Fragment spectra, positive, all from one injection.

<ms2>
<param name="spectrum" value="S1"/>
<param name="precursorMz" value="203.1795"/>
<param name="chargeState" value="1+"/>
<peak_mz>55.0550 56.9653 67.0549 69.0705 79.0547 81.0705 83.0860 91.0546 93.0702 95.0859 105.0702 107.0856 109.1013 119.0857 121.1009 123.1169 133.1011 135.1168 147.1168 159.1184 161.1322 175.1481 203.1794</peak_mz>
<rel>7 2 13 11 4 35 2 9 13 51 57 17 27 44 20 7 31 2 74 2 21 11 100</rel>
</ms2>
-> Composition C15H23+; not identified further. Estimated probability 1.00. It comes off at 7.3 min.
Peaks:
- 203.1794: C15H23+ precursor
- 175.1481: C13H19+ loss of C2H4
- 161.1322: C12H17+ loss of C3H6
- 147.1168: C11H15+ loss of C4H8
- 133.1011: C10H13+ loss of C5H10
- 123.1169: C9H15+ loss of C6H8
- 121.1009: C9H13+ loss of C6H10
- 119.0857: C9H11+ loss of C6H12
- 109.1013: C8H13+ loss of C7H10
- 107.0856: C8H11+ loss of C7H12
- 105.0702: C8H9+ loss of C7H14
- 95.0859: C7H11+
- 93.0702: C7H9+
- 91.0546: C7H7+
- 81.0705: C6H9+
- 79.0547: C6H7+
- 69.0705: C5H9+
- 67.0549: C5H7+
- 55.0550: C4H7+

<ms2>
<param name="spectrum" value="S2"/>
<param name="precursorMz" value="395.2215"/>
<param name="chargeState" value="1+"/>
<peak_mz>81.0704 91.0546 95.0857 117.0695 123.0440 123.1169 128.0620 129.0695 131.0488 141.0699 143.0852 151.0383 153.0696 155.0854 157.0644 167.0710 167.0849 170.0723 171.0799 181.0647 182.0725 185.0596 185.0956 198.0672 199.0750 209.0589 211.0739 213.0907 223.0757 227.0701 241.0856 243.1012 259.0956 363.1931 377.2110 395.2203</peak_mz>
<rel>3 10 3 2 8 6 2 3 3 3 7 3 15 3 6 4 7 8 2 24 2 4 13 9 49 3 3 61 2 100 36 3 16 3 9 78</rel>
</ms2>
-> Composition C25H31O4+; not identified further. Estimated probability 0.99. It comes off at 6.1 min.
Peaks:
- 395.2203: C25H31O4+ precursor
- 377.2110: C25H29O3+ loss of H2O
- 241.0856: C15H13O3+
- 227.0701: C14H11O3+
- 213.0907: C14H13O2+
- 199.0750: C13H11O2+
- 185.0956: C13H13O+
- 181.0647: C13H9O+
- 167.0849: C13H11+
- 157.0644: C11H9O+
- 153.0696: C12H9+
- 143.0852: C11H11+
- 123.1169: C9H15+
- 123.0440: C7H7O2+
- 91.0546: C7H7+

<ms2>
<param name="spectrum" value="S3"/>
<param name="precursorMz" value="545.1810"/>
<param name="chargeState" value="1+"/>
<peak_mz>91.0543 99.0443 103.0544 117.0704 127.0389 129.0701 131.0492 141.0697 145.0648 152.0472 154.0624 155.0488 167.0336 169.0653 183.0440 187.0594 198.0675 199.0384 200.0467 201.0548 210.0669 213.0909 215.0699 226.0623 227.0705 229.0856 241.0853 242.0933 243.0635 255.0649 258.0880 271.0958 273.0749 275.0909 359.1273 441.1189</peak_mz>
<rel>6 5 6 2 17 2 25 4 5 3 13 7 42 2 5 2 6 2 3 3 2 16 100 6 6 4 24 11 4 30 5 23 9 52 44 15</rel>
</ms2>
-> Likely formula C31H28O9 ([M+H]+, ion C31H29O9+). Estimated probability 0.98. It comes off at 6.3 min.
Peaks:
- 441.1189: C23H21O9+
- 359.1273: C23H19O4+
- 275.0909: C15H15O5+
- 271.0958: C16H15O4+
- 255.0649: C15H11O4+
- 242.0933: C15H14O3+•
- 241.0853: C15H13O3+
- 227.0705: C14H11O3+
- 215.0699: C13H11O3+
- 213.0909: C14H13O2+
- 183.0440: C12H7O2+
- 167.0336: C8H7O4+
- 155.0488: C11H7O+
- 154.0624: C8H10O3+•
- 145.0648: C10H9O+
- 131.0492: C9H7O+
- 127.0389: C6H7O3+
- 103.0544: C8H7+
- 99.0443: C5H7O2+
- 91.0543: C7H7+

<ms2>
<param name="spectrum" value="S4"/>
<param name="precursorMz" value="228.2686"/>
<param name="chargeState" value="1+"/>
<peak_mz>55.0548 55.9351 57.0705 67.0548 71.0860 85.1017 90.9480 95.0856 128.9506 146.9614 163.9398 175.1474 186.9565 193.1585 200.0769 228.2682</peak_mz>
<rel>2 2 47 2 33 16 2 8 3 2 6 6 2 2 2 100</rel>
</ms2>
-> Composition C15H34N+; not identified further. Class: Organonitrogen compounds. Estimated probability 1.00. It comes off at 6.2 min.
Peaks:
- 228.2682: C15H34N+ precursor
- 85.1017: C6H13+
- 71.0860: C5H11+
- 57.0705: C4H9+

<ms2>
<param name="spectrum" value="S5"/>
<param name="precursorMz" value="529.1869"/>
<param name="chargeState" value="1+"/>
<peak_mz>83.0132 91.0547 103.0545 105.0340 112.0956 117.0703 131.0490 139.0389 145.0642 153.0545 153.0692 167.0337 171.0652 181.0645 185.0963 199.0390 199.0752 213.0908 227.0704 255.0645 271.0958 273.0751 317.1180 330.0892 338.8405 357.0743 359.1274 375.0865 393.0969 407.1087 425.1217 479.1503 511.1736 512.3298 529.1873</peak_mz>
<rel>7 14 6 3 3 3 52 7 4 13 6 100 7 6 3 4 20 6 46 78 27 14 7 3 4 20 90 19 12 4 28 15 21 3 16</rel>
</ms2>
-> Likely formula C31H28O8 ([M+H]+, ion C31H29O8+). Estimated probability 0.95. It comes off at 6.3 min.
Peaks:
- 529.1873: C31H29O8+ precursor
- 511.1736: C31H27O7+ loss of H2O
- 479.1503: C30H23O6+ loss of CH6O2
- 393.0969: C22H17O7+
- 375.0865: C22H15O6+
- 359.1274: C23H19O4+
- 317.1180: C21H17O3+
- 273.0751: C15H13O5+
- 271.0958: C16H15O4+
- 255.0645: C15H11O4+
- 227.0704: C14H11O3+
- 213.0908: C14H13O2+
- 199.0752: C13H11O2+
- 199.0390: C12H7O3+
- 181.0645: C13H9O+
- 171.0652: C8H11O4+
- 167.0337: C8H7O4+
- 153.0692: C12H9+
- 153.0545: C8H9O3+
- 145.0642: C10H9O+
- 139.0389: C7H7O3+
- 131.0490: C9H7O+
- 103.0545: C8H7+
- 91.0547: C7H7+
- 83.0132: C4H3O2+

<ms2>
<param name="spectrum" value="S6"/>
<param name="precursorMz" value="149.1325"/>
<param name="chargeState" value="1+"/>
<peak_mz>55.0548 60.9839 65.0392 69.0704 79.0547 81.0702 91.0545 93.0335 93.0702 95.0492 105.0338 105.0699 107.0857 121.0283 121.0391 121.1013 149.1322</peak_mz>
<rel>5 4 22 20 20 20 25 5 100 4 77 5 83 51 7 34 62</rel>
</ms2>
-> Composition C11H17+; not identified further. Estimated probability 1.00. It comes off at 7.1 min.
Peaks:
- 149.1322: C11H17+ precursor
- 121.1013: C9H13+ loss of C2H4
- 107.0857: C8H11+ loss of C3H6
- 105.0699: C8H9+ loss of C3H8
- 93.0702: C7H9+ loss of C4H8
- 91.0545: C7H7+ loss of C4H10
- 81.0702: C6H9+ loss of C5H8
- 79.0547: C6H7+ loss of C5H10
- 69.0704: C5H9+ loss of C6H8
- 65.0392: C5H5+ loss of C6H12
- 55.0548: C4H7+ loss of C7H10

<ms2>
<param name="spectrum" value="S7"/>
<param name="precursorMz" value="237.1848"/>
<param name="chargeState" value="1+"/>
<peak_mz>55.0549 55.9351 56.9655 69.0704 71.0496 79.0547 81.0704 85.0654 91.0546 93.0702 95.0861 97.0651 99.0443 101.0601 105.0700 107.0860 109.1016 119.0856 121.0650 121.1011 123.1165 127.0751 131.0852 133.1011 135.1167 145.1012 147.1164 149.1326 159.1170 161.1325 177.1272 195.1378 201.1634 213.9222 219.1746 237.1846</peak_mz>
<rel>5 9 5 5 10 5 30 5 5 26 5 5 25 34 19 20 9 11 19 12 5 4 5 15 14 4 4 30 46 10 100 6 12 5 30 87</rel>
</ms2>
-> Likely formula C15H24O2 ([M+H]+, ion C15H25O2+). Estimated probability 0.70. It comes off at 7.1 min.
Peaks:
- 237.1846: C15H25O2+ precursor
- 219.1746: C15H23O+ loss of H2O
- 201.1634: C15H21+ loss of 2 H2O
- 195.1378: C12H19O2+ loss of C3H6
- 177.1272: C12H17O+ loss of C3H8O
- 161.1325: C12H17+ loss of C3H8O2
- 159.1170: C12H15+ loss of C3H10O2
- 149.1326: C11H17+ loss of C4H8O2
- 135.1167: C10H15+
- 133.1011: C10H13+
- 127.0751: C7H11O2+
- 123.1165: C9H15+
- 121.1011: C9H13+
- 121.0650: C8H9O+
- 119.0856: C9H11+
- 109.1016: C8H13+
- 107.0860: C8H11+
- 105.0700: C8H9+
- 101.0601: C5H9O2+
- 99.0443: C5H7O2+
- 97.0651: C6H9O+
- 95.0861: C7H11+
- 93.0702: C7H9+
- 91.0546: C7H7+
- 85.0654: C5H9O+
- 81.0704: C6H9+
- 79.0547: C6H7+
- 71.0496: C4H7O+
- 69.0704: C5H9+
- 55.0549: C4H7+

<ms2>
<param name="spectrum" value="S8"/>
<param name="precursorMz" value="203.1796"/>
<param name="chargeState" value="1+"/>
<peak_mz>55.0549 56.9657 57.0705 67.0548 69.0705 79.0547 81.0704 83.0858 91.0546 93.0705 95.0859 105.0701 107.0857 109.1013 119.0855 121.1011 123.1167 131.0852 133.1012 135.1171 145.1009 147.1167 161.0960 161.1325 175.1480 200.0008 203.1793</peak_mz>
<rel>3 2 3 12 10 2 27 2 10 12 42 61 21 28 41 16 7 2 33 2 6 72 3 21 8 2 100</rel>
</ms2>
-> Composition C15H23+; not identified further. Estimated probability 1.00. It comes off at 7.0 min.
Peaks:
- 203.1793: C15H23+ precursor
- 175.1480: C13H19+ loss of C2H4
- 161.1325: C12H17+ loss of C3H6
- 147.1167: C11H15+ loss of C4H8
- 145.1009: C11H13+ loss of C4H10
- 133.1012: C10H13+ loss of C5H10
- 123.1167: C9H15+ loss of C6H8
- 121.1011: C9H13+ loss of C6H10
- 119.0855: C9H11+ loss of C6H12
- 109.1013: C8H13+ loss of C7H10
- 107.0857: C8H11+ loss of C7H12
- 105.0701: C8H9+ loss of C7H14
- 95.0859: C7H11+
- 93.0705: C7H9+
- 91.0546: C7H7+
- 81.0704: C6H9+
- 69.0705: C5H9+
- 67.0548: C5H7+

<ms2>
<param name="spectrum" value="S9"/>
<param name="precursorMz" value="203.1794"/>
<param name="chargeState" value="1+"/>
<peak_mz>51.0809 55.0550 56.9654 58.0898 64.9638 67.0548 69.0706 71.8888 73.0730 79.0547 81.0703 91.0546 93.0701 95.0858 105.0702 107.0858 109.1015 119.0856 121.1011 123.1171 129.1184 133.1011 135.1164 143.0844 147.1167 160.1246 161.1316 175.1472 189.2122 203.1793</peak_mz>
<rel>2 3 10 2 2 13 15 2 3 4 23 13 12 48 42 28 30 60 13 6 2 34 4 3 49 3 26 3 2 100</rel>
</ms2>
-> Composition C15H23+; not identified further. Estimated probability 1.00. It comes off at 6.2 min.
Peaks:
- 203.1793: C15H23+ precursor
- 147.1167: C11H15+ loss of C4H8
- 135.1164: C10H15+ loss of C5H8
- 133.1011: C10H13+ loss of C5H10
- 123.1171: C9H15+ loss of C6H8
- 121.1011: C9H13+ loss of C6H10
- 119.0856: C9H11+ loss of C6H12
- 109.1015: C8H13+ loss of C7H10
- 107.0858: C8H11+ loss of C7H12
- 105.0702: C8H9+ loss of C7H14
- 95.0858: C7H11+
- 93.0701: C7H9+
- 91.0546: C7H7+
- 81.0703: C6H9+
- 79.0547: C6H7+
- 69.0706: C5H9+
- 67.0548: C5H7+
- 55.0550: C4H7+

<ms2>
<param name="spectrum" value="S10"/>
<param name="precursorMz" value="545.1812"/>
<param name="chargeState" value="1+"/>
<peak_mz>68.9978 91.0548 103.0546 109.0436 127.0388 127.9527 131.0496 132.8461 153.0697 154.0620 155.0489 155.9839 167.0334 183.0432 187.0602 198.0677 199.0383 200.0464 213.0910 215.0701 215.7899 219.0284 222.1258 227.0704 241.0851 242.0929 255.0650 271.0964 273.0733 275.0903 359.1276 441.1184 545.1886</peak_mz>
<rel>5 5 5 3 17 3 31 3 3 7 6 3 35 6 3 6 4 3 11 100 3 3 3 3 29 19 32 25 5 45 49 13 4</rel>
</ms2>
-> Likely formula C31H28O9 ([M+H]+, ion C31H29O9+). Estimated probability 0.98. It comes off at 6.5 min.
Peaks:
- 441.1184: C23H21O9+
- 359.1276: C23H19O4+
- 271.0964: C16H15O4+
- 255.0650: C15H11O4+
- 215.0701: C13H11O3+
- 213.0910: C14H13O2+
- 167.0334: C8H7O4+
- 155.0489: C11H7O+
- 131.0496: C9H7O+
- 127.0388: C6H7O3+
- 103.0546: C8H7+
- 91.0548: C7H7+
- 68.9978: C3HO2+

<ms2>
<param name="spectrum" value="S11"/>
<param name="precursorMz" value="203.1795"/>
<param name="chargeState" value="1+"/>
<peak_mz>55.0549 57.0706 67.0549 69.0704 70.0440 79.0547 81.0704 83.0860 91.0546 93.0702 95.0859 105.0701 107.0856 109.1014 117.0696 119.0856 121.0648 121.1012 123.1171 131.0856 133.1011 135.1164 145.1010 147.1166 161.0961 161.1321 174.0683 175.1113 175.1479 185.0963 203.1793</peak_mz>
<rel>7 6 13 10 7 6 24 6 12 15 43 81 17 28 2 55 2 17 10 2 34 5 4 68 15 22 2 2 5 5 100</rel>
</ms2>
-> Composition C15H23+; not identified further. Estimated probability 1.00. It comes off at 6.6 min.
Peaks:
- 203.1793: C15H23+ precursor
- 175.1479: C13H19+ loss of C2H4
- 161.1321: C12H17+ loss of C3H6
- 147.1166: C11H15+ loss of C4H8
- 145.1010: C11H13+ loss of C4H10
- 135.1164: C10H15+ loss of C5H8
- 133.1011: C10H13+ loss of C5H10
- 123.1171: C9H15+ loss of C6H8
- 121.1012: C9H13+ loss of C6H10
- 119.0856: C9H11+ loss of C6H12
- 109.1014: C8H13+ loss of C7H10
- 107.0856: C8H11+ loss of C7H12
- 105.0701: C8H9+ loss of C7H14
- 95.0859: C7H11+
- 93.0702: C7H9+
- 91.0546: C7H7+
- 83.0860: C6H11+
- 81.0704: C6H9+
- 79.0547: C6H7+
- 69.0704: C5H9+
- 67.0549: C5H7+
- 57.0706: C4H9+
- 55.0549: C4H7+

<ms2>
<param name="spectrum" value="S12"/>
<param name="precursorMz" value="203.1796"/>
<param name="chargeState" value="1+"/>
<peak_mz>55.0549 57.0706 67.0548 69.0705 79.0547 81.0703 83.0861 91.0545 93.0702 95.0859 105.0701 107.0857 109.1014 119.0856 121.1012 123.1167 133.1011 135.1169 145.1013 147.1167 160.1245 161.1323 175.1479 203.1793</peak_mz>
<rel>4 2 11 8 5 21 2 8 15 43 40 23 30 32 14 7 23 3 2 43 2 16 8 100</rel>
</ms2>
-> Composition C15H23+; not identified further. Estimated probability 1.00. It comes off at 6.9 min.
Peaks:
- 203.1793: C15H23+ precursor
- 175.1479: C13H19+ loss of C2H4
- 161.1323: C12H17+ loss of C3H6
- 147.1167: C11H15+ loss of C4H8
- 145.1013: C11H13+ loss of C4H10
- 135.1169: C10H15+ loss of C5H8
- 133.1011: C10H13+ loss of C5H10
- 123.1167: C9H15+ loss of C6H8
- 121.1012: C9H13+ loss of C6H10
- 119.0856: C9H11+ loss of C6H12
- 109.1014: C8H13+ loss of C7H10
- 107.0857: C8H11+ loss of C7H12
- 105.0701: C8H9+ loss of C7H14
- 95.0859: C7H11+
- 93.0702: C7H9+
- 91.0545: C7H7+
- 81.0703: C6H9+
- 79.0547: C6H7+
- 69.0705: C5H9+
- 67.0548: C5H7+
- 55.0549: C4H7+

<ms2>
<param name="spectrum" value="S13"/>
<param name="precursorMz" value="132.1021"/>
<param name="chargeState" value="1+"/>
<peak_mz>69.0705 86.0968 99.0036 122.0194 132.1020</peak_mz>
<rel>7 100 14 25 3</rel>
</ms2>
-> Likely formula C6H13NO2 ([M+H]+, ion C6H14NO2+). Estimated probability 0.98. It comes off at 7.4 min.
Ranked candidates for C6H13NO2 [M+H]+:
- Leucine, CC(C)CC(N)C(=O)O, p=0.30
- Isoleucine, CCC(C)C(N)C(=O)O, p=0.13
- Norleucine, CCCCC(N)C(=O)O, p=0.03
- other, p=0.54
Peaks:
- 132.1020: C6H14NO2+ precursor
- 86.0968: C5H12N+ loss of CH2O2
- 69.0705: C5H9+ loss of CH5NO2

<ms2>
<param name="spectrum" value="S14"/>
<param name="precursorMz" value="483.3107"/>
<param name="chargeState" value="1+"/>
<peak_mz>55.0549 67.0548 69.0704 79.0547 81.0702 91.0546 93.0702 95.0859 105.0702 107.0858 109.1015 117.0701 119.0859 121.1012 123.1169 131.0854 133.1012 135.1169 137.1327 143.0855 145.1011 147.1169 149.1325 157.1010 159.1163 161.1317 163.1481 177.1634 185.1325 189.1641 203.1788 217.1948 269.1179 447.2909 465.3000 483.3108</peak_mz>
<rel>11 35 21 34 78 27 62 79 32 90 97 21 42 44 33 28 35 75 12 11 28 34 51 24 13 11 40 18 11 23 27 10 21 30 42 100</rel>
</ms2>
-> Composition C30H43O5+; not identified further. Estimated probability 0.94. It comes off at 6.9 min.
Peaks:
- 483.3108: C30H43O5+ precursor
- 465.3000: C30H41O4+ loss of H2O
- 447.2909: C30H39O3+ loss of 2 H2O
- 269.1179: C17H17O3+
- 217.1948: C16H25+
- 203.1788: C15H23+
- 189.1641: C14H21+
- 185.1325: C14H17+
- 177.1634: C13H21+
- 163.1481: C12H19+
- 159.1163: C12H15+
- 157.1010: C12H13+
- 149.1325: C11H17+
- 147.1169: C11H15+
- 145.1011: C11H13+
- 143.0855: C11H11+
- 137.1327: C10H17+
- 135.1169: C10H15+
- 133.1012: C10H13+
- 131.0854: C10H11+
- 123.1169: C9H15+
- 121.1012: C9H13+
- 119.0859: C9H11+
- 117.0701: C9H9+
- 109.1015: C8H13+
- 107.0858: C8H11+
- 105.0702: C8H9+
- 95.0859: C7H11+
- 93.0702: C7H9+
- 91.0546: C7H7+
- 81.0702: C6H9+
- 79.0547: C6H7+
- 69.0704: C5H9+
- 67.0548: C5H7+
- 55.0549: C4H7+

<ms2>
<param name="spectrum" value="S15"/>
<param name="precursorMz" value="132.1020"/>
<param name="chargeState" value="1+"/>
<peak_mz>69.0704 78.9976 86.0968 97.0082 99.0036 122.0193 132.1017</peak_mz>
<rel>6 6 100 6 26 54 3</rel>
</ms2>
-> Likely formula C6H13NO2 ([M+H]+, ion C6H14NO2+). Estimated probability 0.99. It comes off at 7.0 min.
Ranked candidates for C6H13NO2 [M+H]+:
- Leucine, CC(C)CC(N)C(=O)O, p=0.30
- Isoleucine, CCC(C)C(N)C(=O)O, p=0.13
- Norleucine, CCCCC(N)C(=O)O, p=0.03
- other, p=0.54
Peaks:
- 132.1017: C6H14NO2+ precursor
- 86.0968: C5H12N+ loss of CH2O2
- 69.0704: C5H9+ loss of CH5NO2

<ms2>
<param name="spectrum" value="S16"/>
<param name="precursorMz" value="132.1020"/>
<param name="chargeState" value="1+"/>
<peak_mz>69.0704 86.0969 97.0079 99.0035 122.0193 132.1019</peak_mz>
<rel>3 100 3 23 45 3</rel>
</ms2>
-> Likely formula C6H13NO2 ([M+H]+, ion C6H14NO2+). Estimated probability 0.99. It comes off at 7.2 min.
Ranked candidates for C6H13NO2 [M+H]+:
- Leucine, CC(C)CC(N)C(=O)O, p=0.30
- Isoleucine, CCC(C)C(N)C(=O)O, p=0.13
- Norleucine, CCCCC(N)C(=O)O, p=0.03
- other, p=0.54
Peaks:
- 132.1019: C6H14NO2+ precursor
- 86.0969: C5H12N+ loss of CH2O2

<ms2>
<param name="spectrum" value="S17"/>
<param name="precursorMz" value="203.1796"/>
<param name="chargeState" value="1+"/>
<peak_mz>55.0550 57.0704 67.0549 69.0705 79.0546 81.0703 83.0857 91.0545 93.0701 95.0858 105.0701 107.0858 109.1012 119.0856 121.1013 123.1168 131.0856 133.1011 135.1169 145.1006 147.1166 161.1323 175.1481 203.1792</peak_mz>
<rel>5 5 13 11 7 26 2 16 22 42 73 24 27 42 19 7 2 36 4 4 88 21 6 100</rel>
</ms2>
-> Composition C15H23+; not identified further. Estimated probability 1.00. It comes off at 6.4 min.
Peaks:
- 203.1792: C15H23+ precursor
- 175.1481: C13H19+ loss of C2H4
- 161.1323: C12H17+ loss of C3H6
- 147.1166: C11H15+ loss of C4H8
- 145.1006: C11H13+ loss of C4H10
- 135.1169: C10H15+ loss of C5H8
- 133.1011: C10H13+ loss of C5H10
- 123.1168: C9H15+ loss of C6H8
- 121.1013: C9H13+ loss of C6H10
- 119.0856: C9H11+ loss of C6H12
- 109.1012: C8H13+ loss of C7H10
- 107.0858: C8H11+ loss of C7H12
- 105.0701: C8H9+ loss of C7H14
- 95.0858: C7H11+
- 93.0701: C7H9+
- 91.0545: C7H7+
- 81.0703: C6H9+
- 79.0546: C6H7+
- 69.0705: C5H9+
- 67.0549: C5H7+
- 57.0704: C4H9+
- 55.0550: C4H7+

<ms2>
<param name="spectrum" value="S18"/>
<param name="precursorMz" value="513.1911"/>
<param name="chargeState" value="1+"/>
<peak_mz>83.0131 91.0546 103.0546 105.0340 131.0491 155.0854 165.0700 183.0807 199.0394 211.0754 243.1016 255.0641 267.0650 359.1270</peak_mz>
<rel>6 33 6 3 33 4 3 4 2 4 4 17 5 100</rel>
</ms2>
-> Likely formula C31H28O7 ([M+H]+, ion C31H29O7+). Estimated probability 0.97. It comes off at 7.0 min.
Ranked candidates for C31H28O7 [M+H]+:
- COc1cc(O)c(C(c2ccccc2)c2c(O)c(C)c(O)c3c2OC(c2ccccc2)CC3=O)c(O)c1C, p=0.10
- other, p=0.90
Peaks:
- 359.1270: C23H19O4+
- 267.0650: C16H11O4+
- 183.0807: C13H11O+
- 155.0854: C12H11+
- 131.0491: C9H7O+
- 103.0546: C8H7+
- 91.0546: C7H7+
- 83.0131: C4H3O2+

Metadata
Mass spectrometer: Q Exactive Plus
Study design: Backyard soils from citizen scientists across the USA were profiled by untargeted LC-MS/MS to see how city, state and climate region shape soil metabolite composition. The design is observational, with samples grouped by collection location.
Setting: city: Ladera Ranch
State: CA
Method: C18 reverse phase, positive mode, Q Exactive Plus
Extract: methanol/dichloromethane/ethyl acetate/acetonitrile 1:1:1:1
Material: backyard soil
Data set: Universtiy of Oklahoma USA soils 2019
